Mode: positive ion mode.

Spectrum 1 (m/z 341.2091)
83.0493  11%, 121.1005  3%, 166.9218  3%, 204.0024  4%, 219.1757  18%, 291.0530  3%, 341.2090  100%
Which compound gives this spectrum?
Unassigned. tR 940 s.

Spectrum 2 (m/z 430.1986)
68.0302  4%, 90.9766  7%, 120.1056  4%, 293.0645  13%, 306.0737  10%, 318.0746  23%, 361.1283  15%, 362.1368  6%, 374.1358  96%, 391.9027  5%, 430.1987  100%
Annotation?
Unknown. tR 964 s.

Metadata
Acquired on: Q Exactive
Preparation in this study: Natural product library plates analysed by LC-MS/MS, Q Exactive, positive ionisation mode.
Material: natural product library plate
Method: Q Exactive, positive mode
Title: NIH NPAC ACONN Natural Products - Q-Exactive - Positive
Keywords: Natural Products
MassIVE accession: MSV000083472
